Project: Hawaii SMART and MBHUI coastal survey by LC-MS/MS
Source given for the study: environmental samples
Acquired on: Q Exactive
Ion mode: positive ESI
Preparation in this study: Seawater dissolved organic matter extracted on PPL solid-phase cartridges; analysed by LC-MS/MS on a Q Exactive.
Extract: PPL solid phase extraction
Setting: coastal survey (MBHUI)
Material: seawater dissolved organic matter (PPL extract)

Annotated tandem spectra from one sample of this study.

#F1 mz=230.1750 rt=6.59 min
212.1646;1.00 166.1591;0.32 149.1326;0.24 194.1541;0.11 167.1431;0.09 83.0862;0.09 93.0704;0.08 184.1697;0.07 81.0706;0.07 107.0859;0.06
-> C12H24NO3+; most likely C12H23NO3 as [M+H]+. No structure assigned.
Peaks:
  212.1646 = C12H22NO2+ (H2O lost)
  194.1541 = C12H20NO+ (2 H2O lost)
  184.1697 = C11H22NO+ (CH2O2 lost)
  167.1431 = C11H19O+ (CH5NO2 lost)
  166.1591 = C11H20N+ (CH2O2 + H2O lost)
  149.1326 = C11H17+ (CH7NO3 lost)
  107.0859 = C8H11+ (C4H13NO3 lost)
  93.0704 = C7H9+ (C5H15NO3 lost)
  83.0862 = C6H11+ (C6H13NO3 lost)
  81.0706 = C6H9+ (C6H15NO3 lost)
Structure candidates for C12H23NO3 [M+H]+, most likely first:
  12-amino-12-oxododecanoic acid, NC(=O)CCCCCCCCCCC(=O)O (in silico), p=0.21
  other, p=0.79

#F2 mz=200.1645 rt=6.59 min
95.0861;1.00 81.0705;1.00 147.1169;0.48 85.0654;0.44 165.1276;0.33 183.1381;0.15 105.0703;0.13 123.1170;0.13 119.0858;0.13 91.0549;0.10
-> Ion formula C11H22NO2+; adduct and structure open.
Peaks:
  183.1381 = C11H19O2+ (NH3 lost)
  165.1276 = C11H17O+ (H2O + NH3 lost)
  147.1169 = C11H15+ (2 H2O + NH3 lost)
  123.1170 = C9H15+ (C2H7NO2 lost)
  119.0858 = C9H11+ (C2H11NO2 lost)
  105.0703 = C8H9+ (C3H13NO2 lost)
  95.0861 = C7H11+ (C4H11NO2 lost)
  91.0549 = C7H7+ (C4H15NO2 lost)
  85.0654 = C5H9O+ (C6H13NO lost)
  81.0705 = C6H9+ (C5H13NO2 lost)

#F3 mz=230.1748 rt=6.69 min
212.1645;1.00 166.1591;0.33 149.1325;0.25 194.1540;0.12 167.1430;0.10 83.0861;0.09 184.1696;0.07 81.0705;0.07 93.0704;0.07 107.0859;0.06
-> C12H24NO3+; most likely C12H23NO3 as [M+H]+. No structure assigned.
Peaks:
  212.1645 = C12H22NO2+ (H2O lost)
  194.1540 = C12H20NO+ (2 H2O lost)
  184.1696 = C11H22NO+ (CH2O2 lost)
  167.1430 = C11H19O+ (CH5NO2 lost)
  166.1591 = C11H20N+ (CH2O2 + H2O lost)
  149.1325 = C11H17+ (CH7NO3 lost)
  107.0859 = C8H11+ (C4H13NO3 lost)
  93.0704 = C7H9+ (C5H15NO3 lost)
  83.0861 = C6H11+ (C6H13NO3 lost)
  81.0705 = C6H9+ (C6H15NO3 lost)
Structure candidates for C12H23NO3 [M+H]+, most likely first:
  12-amino-12-oxododecanoic acid, NC(=O)CCCCCCCCCCC(=O)O (in silico), p=0.21
  other, p=0.79

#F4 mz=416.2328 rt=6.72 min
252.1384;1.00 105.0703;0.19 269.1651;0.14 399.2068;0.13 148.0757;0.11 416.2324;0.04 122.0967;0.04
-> C26H30N3O2+; most likely C26H29N3O2 as [M+H]+. No structure assigned.
Peaks:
  416.2324 = precursor
  269.1651 = C17H21N2O+ (C9H9NO lost)
  252.1384 = C17H18NO+ (C9H12N2O lost)
  148.0757 = C9H10NO+
  122.0967 = C8H12N+
  105.0703 = C8H9+
Structure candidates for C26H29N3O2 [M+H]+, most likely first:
  Molleurea A, O=C(NCCc1ccccc1)NCCc1ccccc1C(=O)NCCc1ccccc1, p=0.46
  NCCc1ccccc1C(=O)NCCc1ccccc1C(=O)NCCc1ccccc1 (in silico), p=0.03
  NCc1ccccc1CC(=O)NCCc1ccccc1C(=O)NCCc1ccccc1 (in silico), p=0.03
  other, p=0.48

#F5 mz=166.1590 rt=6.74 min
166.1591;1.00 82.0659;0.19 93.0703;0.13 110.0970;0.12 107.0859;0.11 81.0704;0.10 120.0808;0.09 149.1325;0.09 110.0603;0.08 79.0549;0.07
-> Ion formula C11H20N+; adduct and structure open. May be an in-source fragment.
Peaks:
  166.1591 = precursor
  149.1325 = C11H17+ (NH3 lost)
  110.0970 = C7H12N+ (C4H8 lost)
  107.0859 = C8H11+ (C3H9N lost)
  93.0703 = C7H9+ (C4H11N lost)
  82.0659 = C5H8N+ (C6H12 lost)
  81.0704 = C6H9+ (C5H11N lost)
  79.0549 = C6H7+ (C5H13N lost)
